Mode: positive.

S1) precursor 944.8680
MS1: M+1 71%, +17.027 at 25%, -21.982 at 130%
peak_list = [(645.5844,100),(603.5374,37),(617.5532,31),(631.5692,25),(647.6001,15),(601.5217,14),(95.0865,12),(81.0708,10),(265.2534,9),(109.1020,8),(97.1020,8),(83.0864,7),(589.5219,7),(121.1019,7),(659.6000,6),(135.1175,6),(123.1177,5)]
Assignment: Ion C60H114NO6+, likely [M+NH4]+ of C60H110O6; structure open. Class: Glycerolipids. (p = 0.99). Eluted at 17.4 min. Energy setting: 25.
Peak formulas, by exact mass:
- 659.6000 C43H79O4+
- 647.6001 C42H79O4+
- 645.5844 C42H77O4+
- 631.5692 C41H75O4+
- 617.5532 C40H73O4+
- 603.5374 C39H71O4+
- 601.5217 C39H69O4+
- 589.5219 C38H69O4+
- 135.1175 C10H15+
- 123.1177 C9H15+
- 109.1020 C8H13+
- 97.1020 C7H13+
- 95.0865 C7H11+
- 83.0864 C6H11+
- 81.0708 C6H9+

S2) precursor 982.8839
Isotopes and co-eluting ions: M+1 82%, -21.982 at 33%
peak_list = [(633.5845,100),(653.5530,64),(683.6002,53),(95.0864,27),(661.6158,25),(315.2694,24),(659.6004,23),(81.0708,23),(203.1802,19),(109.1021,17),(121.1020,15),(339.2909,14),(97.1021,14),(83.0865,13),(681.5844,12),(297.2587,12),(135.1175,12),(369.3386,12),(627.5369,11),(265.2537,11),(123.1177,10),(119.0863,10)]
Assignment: Lipid: TG 60:5 (C63H112O6, [M+NH4]+). Eluted at 17.5 min. Energy setting: 25.
Peak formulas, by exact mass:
- 683.6002 C45H79O4+
- 681.5844 C45H77O4+
- 661.6158 C43H81O4+
- 659.6004 C43H79O4+
- 653.5530 C43H73O4+
- 633.5845 C41H77O4+
- 369.3386 C23H45O3+
- 339.2909 C21H39O3+
- 265.2537 C18H33O+
- 203.1802 C15H23+
- 135.1175 C10H15+
- 123.1177 C9H15+
- 119.0863 C9H11+
- 109.1021 C8H13+
- 97.1021 C7H13+
- 95.0864 C7H11+
- 83.0865 C6H11+
- 81.0708 C6H9+

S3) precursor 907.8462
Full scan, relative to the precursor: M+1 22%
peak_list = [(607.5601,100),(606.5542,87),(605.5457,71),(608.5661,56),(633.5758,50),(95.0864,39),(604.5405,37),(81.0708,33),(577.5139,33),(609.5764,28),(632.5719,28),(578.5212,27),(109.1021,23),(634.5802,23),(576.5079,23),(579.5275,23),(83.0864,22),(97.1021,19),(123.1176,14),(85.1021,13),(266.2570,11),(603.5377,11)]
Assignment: The ion is C56H111N2O6+. Another ion of the same compound would help confirm this. (p = 0.95). Eluted at 17.4 min. Energy setting: 25.
Peak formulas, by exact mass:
- 633.5758 C40H75NO4+•
- 608.5661 C38H74NO4+
- 603.5377 C34H71N2O6+
- 578.5212 C36H68NO4+
- 123.1176 C9H15+
- 109.1021 C8H13+
- 97.1021 C7H13+
- 95.0864 C7H11+
- 85.1021 C6H13+
- 83.0864 C6H11+
- 81.0708 C6H9+

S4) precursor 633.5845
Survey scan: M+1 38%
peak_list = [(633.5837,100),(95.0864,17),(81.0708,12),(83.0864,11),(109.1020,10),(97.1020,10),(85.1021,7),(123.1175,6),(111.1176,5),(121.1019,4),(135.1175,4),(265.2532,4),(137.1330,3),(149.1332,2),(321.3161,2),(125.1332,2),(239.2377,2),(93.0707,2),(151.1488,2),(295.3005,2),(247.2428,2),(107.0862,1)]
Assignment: The ion is C41H77O4+. Class: Glycerolipids. (p = 0.94). Eluted at 17.6 min. Energy setting: 25.
Peak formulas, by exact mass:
- 633.5837 C41H77O4+ precursor
- 151.1488 C11H19+
- 149.1332 C11H17+
- 137.1330 C10H17+
- 135.1175 C10H15+
- 125.1332 C9H17+
- 123.1175 C9H15+
- 111.1176 C8H15+
- 109.1020 C8H13+
- 107.0862 C8H11+
- 97.1020 C7H13+
- 95.0864 C7H11+
- 93.0707 C7H9+
- 85.1021 C6H13+
- 83.0864 C6H11+
- 81.0708 C6H9+

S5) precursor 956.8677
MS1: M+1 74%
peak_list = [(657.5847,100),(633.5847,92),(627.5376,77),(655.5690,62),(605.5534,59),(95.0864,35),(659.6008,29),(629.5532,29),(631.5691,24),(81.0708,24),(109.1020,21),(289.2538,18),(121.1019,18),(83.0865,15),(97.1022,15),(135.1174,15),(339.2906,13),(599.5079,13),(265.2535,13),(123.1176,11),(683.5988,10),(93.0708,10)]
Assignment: Level 3: TG 58:4 | C61H110O6 | [M+NH4]+. Eluted at 17.4 min. Energy setting: 25.
Peak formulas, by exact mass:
- 659.6008 C43H79O4+
- 657.5847 C43H77O4+
- 655.5690 C43H75O4+
- 633.5847 C41H77O4+
- 631.5691 C41H75O4+
- 629.5532 C41H73O4+
- 627.5376 C41H71O4+
- 605.5534 C39H73O4+
- 599.5079 C39H67O4+
- 289.2538 C20H33O+
- 135.1174 C10H15+
- 123.1176 C9H15+
- 109.1020 C8H13+
- 97.1022 C7H13+
- 95.0864 C7H11+
- 93.0708 C7H9+
- 83.0865 C6H11+
- 81.0708 C6H9+

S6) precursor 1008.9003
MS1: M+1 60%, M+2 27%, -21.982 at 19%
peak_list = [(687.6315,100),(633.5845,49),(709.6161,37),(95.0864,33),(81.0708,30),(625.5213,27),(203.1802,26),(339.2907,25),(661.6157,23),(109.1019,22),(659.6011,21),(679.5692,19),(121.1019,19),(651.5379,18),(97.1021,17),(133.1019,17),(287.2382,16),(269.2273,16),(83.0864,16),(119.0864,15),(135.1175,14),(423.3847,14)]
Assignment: [M+NH4]+ of TG 62:6, C65H114O6 (rule-based lipid annotation). Eluted at 17.5 min. Energy setting: 25.
Peak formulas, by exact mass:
- 709.6161 C47H81O4+
- 687.6315 C45H83O4+
- 679.5692 C45H75O4+
- 661.6157 C43H81O4+
- 659.6011 C43H79O4+
- 651.5379 C43H71O4+
- 633.5845 C41H77O4+
- 287.2382 C20H31O+
- 203.1802 C15H23+
- 135.1175 C10H15+
- 133.1019 C10H13+
- 119.0864 C9H11+
- 109.1019 C8H13+
- 97.1021 C7H13+
- 95.0864 C7H11+
- 83.0864 C6H11+
- 81.0708 C6H9+

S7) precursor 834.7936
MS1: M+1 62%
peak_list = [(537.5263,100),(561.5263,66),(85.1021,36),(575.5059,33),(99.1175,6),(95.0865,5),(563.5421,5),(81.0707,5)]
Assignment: Ion C53H104NO5+, likely [M+NH4]+ of C53H100O5; structure open. Class: Glycerolipids. (p = 0.95). Eluted at 17.3 min. Energy setting: 25.
Peak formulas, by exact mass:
- 537.5263 C35H69O3+
- 99.1175 C7H15+
- 95.0865 C7H11+
- 85.1021 C6H13+
- 81.0707 C6H9+

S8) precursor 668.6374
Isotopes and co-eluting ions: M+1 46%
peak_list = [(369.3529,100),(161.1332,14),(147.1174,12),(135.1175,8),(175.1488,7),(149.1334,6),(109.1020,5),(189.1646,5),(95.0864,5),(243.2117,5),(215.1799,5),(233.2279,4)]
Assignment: cholesteryl ester; CE 18:1; C45H78O2; [M+NH4]+. Eluted at 17.3 min. Energy setting: 25.
Peak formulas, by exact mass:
- 233.2279 C17H29+
- 189.1646 C14H21+
- 175.1488 C13H19+
- 161.1332 C12H17+
- 149.1334 C11H17+
- 147.1174 C11H15+
- 135.1175 C10H15+
- 109.1020 C8H13+
- 95.0864 C7H11+

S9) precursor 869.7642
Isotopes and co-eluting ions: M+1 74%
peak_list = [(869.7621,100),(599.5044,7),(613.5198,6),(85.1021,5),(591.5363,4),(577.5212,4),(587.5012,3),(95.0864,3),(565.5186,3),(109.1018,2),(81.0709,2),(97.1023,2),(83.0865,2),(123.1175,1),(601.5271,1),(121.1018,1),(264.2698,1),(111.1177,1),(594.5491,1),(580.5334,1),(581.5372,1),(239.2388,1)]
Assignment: Ion C54H102NaO6+, likely [M+Na]+ of C54H102O6; structure open. Class: Glycerolipids. (p = 0.91). Eluted at 17.3 min. Energy setting: 25.
Peak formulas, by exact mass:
- 869.7621 C54H102NaO6+ precursor
- 613.5198 C38H70NaO4+
- 599.5044 C37H68NaO4+
- 591.5363 C36H72NaO4+
- 577.5212 C35H70NaO4+
- 239.2388 C16H31O+
- 123.1175 C9H15+
- 111.1177 C8H15+
- 109.1018 C8H13+
- 97.1023 C7H13+
- 95.0864 C7H11+
- 85.1021 C6H13+
- 83.0865 C6H11+
- 81.0709 C6H9+

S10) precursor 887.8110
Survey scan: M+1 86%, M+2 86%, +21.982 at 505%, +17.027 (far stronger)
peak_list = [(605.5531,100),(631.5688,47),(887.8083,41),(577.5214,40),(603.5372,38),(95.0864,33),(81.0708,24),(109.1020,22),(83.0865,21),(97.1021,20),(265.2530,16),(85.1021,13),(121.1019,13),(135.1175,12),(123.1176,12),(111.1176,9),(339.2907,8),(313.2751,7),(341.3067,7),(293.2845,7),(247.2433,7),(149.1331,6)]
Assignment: Ion C57H107O6+, likely [M+H]+ of C57H106O6; structure open. (p = 0.99). Eluted at 17.3 min. Energy setting: 25.
Peak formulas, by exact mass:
- 887.8083 C57H107O6+ precursor
- 631.5688 C41H75O4+
- 605.5531 C39H73O4+
- 603.5372 C39H71O4+
- 341.3067 C21H41O3+
- 313.2751 C19H37O3+
- 247.2433 C18H31+
- 149.1331 C11H17+
- 135.1175 C10H15+
- 123.1176 C9H15+
- 111.1176 C8H15+
- 109.1020 C8H13+
- 97.1021 C7H13+
- 95.0864 C7H11+
- 85.1021 C6H13+
- 83.0865 C6H11+
- 81.0708 C6H9+

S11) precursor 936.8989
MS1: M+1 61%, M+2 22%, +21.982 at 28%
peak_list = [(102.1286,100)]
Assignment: The ion is C59H118NO6+. (p = 0.99). Eluted at 17.5 min. Energy setting: 25.

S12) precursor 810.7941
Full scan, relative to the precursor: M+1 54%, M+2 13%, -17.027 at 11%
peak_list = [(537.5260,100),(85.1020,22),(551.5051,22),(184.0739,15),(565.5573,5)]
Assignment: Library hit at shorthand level: TG O-48:0 | C51H100O5 | [M+NH4]+. Compound class: ether triacylglycerol. Eluted at 17.5 min. Energy setting: 25.
Peak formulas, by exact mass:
- 85.1020 C6H13+

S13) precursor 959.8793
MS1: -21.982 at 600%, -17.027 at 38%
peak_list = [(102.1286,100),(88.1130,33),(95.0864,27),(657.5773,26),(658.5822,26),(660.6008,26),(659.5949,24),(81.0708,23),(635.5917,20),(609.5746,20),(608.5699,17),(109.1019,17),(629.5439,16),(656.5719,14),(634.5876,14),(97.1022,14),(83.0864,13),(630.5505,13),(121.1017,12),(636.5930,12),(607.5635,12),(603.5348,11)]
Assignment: The ion is C60H115N2O6+. Another ion of the same compound would help confirm this. (p = 0.95). Eluted at 17.5 min. Energy setting: 25.
Peak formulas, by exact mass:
- 660.6008 C42H78NO4+
- 658.5822 C42H76NO4+
- 657.5773 C42H75NO4+•
- 630.5505 C40H72NO4+
- 629.5439 C40H71NO4+•
- 603.5348 C34H71N2O6+
- 109.1019 C8H13+
- 102.1286 C6H16N+
- 97.1022 C7H13+
- 95.0864 C7H11+
- 88.1130 C5H14N+
- 83.0864 C6H11+
- 81.0708 C6H9+

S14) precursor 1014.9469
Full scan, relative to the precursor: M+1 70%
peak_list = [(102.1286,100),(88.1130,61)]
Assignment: The ion is C65H124NO6+. Class: Glycerolipids. (p = 0.91). Eluted at 17.4 min. Energy setting: 25.

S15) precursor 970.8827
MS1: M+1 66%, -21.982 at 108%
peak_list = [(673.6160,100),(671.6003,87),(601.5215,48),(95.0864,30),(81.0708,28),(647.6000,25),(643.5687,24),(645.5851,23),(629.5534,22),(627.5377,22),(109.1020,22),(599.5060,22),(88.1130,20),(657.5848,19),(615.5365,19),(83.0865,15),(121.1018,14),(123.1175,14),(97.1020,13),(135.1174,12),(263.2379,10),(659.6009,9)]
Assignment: The ion is C62H116NO6+. Class: Glycerolipids. (p = 0.92). Eluted at 17.5 min. Energy setting: 25.
Peak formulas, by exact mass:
- 673.6160 C44H81O4+
- 671.6003 C44H79O4+
- 659.6009 C43H79O4+
- 657.5848 C43H77O4+
- 647.6000 C42H79O4+
- 645.5851 C42H77O4+
- 643.5687 C42H75O4+
- 629.5534 C41H73O4+
- 627.5377 C41H71O4+
- 601.5215 C39H69O4+
- 599.5060 C39H67O4+
- 135.1174 C10H15+
- 123.1175 C9H15+
- 109.1020 C8H13+
- 97.1020 C7H13+
- 95.0864 C7H11+
- 83.0865 C6H11+
- 81.0708 C6H9+

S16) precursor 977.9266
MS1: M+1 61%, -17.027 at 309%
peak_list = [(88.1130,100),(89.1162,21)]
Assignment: The ion is C61H121N2O6+. Another ion of the same compound would help confirm this. (p = 0.95). Eluted at 17.3 min. Energy setting: 25.
Peak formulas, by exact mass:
- 88.1130 C5H14N+

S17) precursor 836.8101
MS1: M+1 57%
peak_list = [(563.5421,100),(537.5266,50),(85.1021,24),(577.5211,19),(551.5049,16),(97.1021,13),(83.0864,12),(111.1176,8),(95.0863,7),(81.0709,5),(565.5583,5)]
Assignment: Ion C53H106NO5+, likely [M+NH4]+ of C53H102O5; structure open. Class: Glycerolipids. (p = 0.99). Eluted at 17.5 min. Energy setting: 25.
Peak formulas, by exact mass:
- 565.5583 C37H73O3+
- 563.5421 C37H71O3+
- 537.5266 C35H69O3+
- 111.1176 C8H15+
- 97.1021 C7H13+
- 95.0863 C7H11+
- 85.1021 C6H13+
- 83.0864 C6H11+
- 81.0709 C6H9+

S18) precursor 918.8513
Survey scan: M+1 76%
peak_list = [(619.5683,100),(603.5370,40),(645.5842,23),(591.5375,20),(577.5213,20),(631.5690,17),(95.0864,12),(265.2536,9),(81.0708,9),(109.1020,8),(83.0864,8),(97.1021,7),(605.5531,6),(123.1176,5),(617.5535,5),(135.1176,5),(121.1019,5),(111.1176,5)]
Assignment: triacylglycerol; TG 55:2; C58H108O6; [M+NH4]+. Eluted at 17.4 min. Energy setting: 25.
Peak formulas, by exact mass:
- 631.5690 C41H75O4+
- 617.5535 C40H73O4+
- 605.5531 C39H73O4+
- 591.5375 C38H71O4+
- 135.1176 C10H15+
- 123.1176 C9H15+
- 111.1176 C8H15+
- 109.1020 C8H13+
- 97.1021 C7H13+
- 95.0864 C7H11+
- 83.0864 C6H11+
- 81.0708 C6H9+

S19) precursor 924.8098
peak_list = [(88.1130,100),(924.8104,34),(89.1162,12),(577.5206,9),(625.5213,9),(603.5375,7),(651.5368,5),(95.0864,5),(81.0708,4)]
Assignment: The ion is C59H106NO6+. (p = 0.98). Eluted at 17.4 min. Energy setting: 25.
Peak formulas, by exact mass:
- 924.8104 C59H106NO6+ precursor
- 603.5375 C39H71O4+
- 95.0864 C7H11+
- 81.0708 C6H9+

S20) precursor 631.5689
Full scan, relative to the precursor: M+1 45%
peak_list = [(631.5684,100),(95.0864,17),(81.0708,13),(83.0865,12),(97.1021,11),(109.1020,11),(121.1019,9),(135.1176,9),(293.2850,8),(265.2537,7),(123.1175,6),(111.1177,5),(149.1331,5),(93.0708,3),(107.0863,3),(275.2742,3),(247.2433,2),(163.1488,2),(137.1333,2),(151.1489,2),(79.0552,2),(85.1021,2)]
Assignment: The ion is C41H75O4+. (p = 0.95). Eluted at 17.3 min. Energy setting: 25.
Peak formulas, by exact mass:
- 631.5684 C41H75O4+ precursor
- 247.2433 C18H31+
- 163.1488 C12H19+
- 151.1489 C11H19+
- 149.1331 C11H17+
- 137.1333 C10H17+
- 135.1176 C10H15+
- 123.1175 C9H15+
- 111.1177 C8H15+
- 109.1020 C8H13+
- 107.0863 C8H11+
- 97.1021 C7H13+
- 95.0864 C7H11+
- 93.0708 C7H9+
- 85.1021 C6H13+
- 83.0865 C6H11+
- 81.0708 C6H9+
- 79.0552 C6H7+

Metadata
Mass spectrometer: Thermo Q Exactive Plus Orbitrap
Study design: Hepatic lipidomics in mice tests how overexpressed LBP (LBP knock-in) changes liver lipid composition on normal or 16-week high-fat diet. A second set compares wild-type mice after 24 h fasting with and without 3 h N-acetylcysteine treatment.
Run type: pooled QC
Method: positive mode, reversed phase C18
This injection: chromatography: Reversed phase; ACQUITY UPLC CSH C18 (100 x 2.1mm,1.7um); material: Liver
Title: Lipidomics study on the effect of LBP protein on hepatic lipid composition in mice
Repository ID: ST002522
